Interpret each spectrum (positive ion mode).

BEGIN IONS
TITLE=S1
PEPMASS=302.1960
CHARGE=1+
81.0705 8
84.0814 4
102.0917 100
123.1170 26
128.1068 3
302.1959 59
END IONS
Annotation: Likely formula C15H27NO5 ([M+H]+, ion C15H28NO5+). Retention time: 137 s.
Candidates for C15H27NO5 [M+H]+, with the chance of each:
0.61 CC1(C)CC(OC(=O)CCC(=O)O)CC(C)(C)N1CCO
0.05 CC1(C)CC(O)CC(C)(C)N1CCOC(=O)CCC(=O)O
0.04 CCON1C(C)(C)CC(OC(=O)CCC(=O)O)CC1(C)C
0.03 CC(O)N1C(C)(C)CC(OC(=O)CCC(=O)O)CC1(C)C
0.27 not listed
Assigned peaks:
m/z 302.1959 C15H28NO5+ precursor
m/z 123.1170 C9H15+ (C6H13NO5 lost)
m/z 102.0917 C5H12NO+
m/z 84.0814 C5H10N+
m/z 81.0705 C6H9+

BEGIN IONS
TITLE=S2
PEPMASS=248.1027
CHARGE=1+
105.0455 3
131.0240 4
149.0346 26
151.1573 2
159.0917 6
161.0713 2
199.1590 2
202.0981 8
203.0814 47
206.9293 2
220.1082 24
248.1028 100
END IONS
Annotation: Likely formula C12H13N3O3 ([M+H]+, ion C12H14N3O3+). Retention time: 179 s.
Assigned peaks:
m/z 248.1028 C12H14N3O3+ precursor
m/z 220.1082 C11H14N3O2+ (CO lost)
m/z 203.0814 C11H11N2O2+ (CH3NO lost)
m/z 202.0981 C11H12N3O+ (CH2O2 lost)
m/z 161.0713 C9H9N2O+ (C3H5NO2 lost)
m/z 159.0917 C10H11N2+ (C2H3NO3 lost)
m/z 149.0346 C7H5N2O2+ (C5H9NO lost)
m/z 105.0455 C6H5N2+ (C6H9NO3 lost)

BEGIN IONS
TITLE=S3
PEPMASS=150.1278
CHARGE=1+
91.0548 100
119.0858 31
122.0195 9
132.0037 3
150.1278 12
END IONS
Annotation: Ion formula C10H16N+; adduct and structure open. Class: Benzene and substituted derivatives. Retention time: 224 s.
Assigned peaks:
m/z 150.1278 C10H16N+ precursor
m/z 119.0858 C9H11+ (CH5N lost)
m/z 91.0548 C7H7+ (C3H9N lost)

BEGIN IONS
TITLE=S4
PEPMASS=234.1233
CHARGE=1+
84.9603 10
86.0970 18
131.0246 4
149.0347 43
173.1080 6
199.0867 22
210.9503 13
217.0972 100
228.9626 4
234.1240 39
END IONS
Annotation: Ion formula C12H16N3O2+; adduct and structure open. Retention time: 233 s.
Assigned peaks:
m/z 234.1240 C12H16N3O2+ precursor
m/z 217.0972 C12H13N2O2+ (NH3 lost)
m/z 199.0867 C12H11N2O+ (H2O + NH3 lost)
m/z 173.1080 C11H13N2+ (CH3NO2 lost)
m/z 149.0347 C7H5N2O2+ (C5H11N lost)
m/z 86.0970 C5H12N+ (C7H4N2O2 lost)

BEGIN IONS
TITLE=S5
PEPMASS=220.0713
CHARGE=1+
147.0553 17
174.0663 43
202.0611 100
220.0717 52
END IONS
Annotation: Ion formula C10H10N3O3+; adduct and structure open. Retention time: 233 s.
Assigned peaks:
m/z 220.0717 C10H10N3O3+ precursor
m/z 202.0611 C10H8N3O2+ (H2O lost)
m/z 174.0663 C9H8N3O+ (CH2O2 lost)
m/z 147.0553 C8H7N2O+ (C2H3NO2 lost)

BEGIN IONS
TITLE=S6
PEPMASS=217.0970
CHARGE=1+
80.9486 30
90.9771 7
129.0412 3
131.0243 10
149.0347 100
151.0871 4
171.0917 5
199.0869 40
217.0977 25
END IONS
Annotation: Ion formula C12H13N2O2+; adduct and structure open. Retention time: 235 s.
Assigned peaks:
m/z 217.0977 C12H13N2O2+ precursor
m/z 199.0869 C12H11N2O+ (H2O lost)
m/z 171.0917 C11H11N2+ (CH2O2 lost)
m/z 149.0347 C7H5N2O2+ (C5H8 lost)

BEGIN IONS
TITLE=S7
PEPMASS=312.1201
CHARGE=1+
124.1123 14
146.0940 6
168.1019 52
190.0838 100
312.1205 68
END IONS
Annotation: C16H19NO4, seen as [M+Na]+; assigned to Benzoylecgonine, CN1C2CCC1C(C(=O)O)C(OC(=O)c1ccccc1)C2. Retention time: 238 s.
Candidates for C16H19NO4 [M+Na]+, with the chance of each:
0.93 Benzoylecgonine, CN1C2CCC1C(C(=O)O)C(OC(=O)c1ccccc1)C2
0.07 not listed
Assigned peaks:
m/z 312.1205 C16H19NNaO4+ precursor
m/z 190.0838 C9H13NNaO2+ (C7H6O2 lost)
m/z 168.1019 C9H14NO2+ (*C1CC2CCC(C1C(=O)O)N2C)
m/z 146.0940 C8H13NNa+ (C8H6O4 lost)
m/z 124.1123 C8H14N+ (C8H5NaO4 lost)

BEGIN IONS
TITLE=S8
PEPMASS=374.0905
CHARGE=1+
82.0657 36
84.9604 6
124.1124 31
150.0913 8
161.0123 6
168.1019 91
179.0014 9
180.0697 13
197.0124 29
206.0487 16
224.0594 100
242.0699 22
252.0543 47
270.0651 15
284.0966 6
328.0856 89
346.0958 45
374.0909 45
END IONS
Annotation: Ion formula probably C15H20NO8S+. Retention time: 239 s.
Assigned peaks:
m/z 374.0909 C15H20NO8S+ precursor
m/z 346.0958 C14H20NO7S+ (CO lost)
m/z 328.0856 C14H18NO6S+ (CH2O2 lost)
m/z 284.0966 C13H18NO4S+ (C2H2O4 lost)
m/z 270.0651 C8H16NO7S+ (C7H4O lost)
m/z 252.0543 C8H14NO6S+ (C7H6O2 lost)
m/z 242.0699 C7H16NO6S+ (C8H4O2 lost)
m/z 224.0594 C7H14NO5S+ (C8H6O3 lost)
m/z 206.0487 C7H12NO4S+ (C8H8O4 lost)
m/z 197.0124 C5H9O6S+ (C10H11NO2 lost)
m/z 180.0697 C6H14NO3S+ (C9H6O5 lost)
m/z 179.0014 C5H7O5S+ (C10H13NO3 lost)
m/z 168.1019 C9H14NO2+
m/z 150.0913 C9H12NO+
m/z 124.1124 C8H14N+
m/z 82.0657 C5H8N+

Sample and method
Instrument: Q Exactive
Study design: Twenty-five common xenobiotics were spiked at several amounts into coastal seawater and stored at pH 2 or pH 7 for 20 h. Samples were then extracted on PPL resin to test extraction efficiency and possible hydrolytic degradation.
Material: 25 xenobiotic standards
Run type: standard
Dataset: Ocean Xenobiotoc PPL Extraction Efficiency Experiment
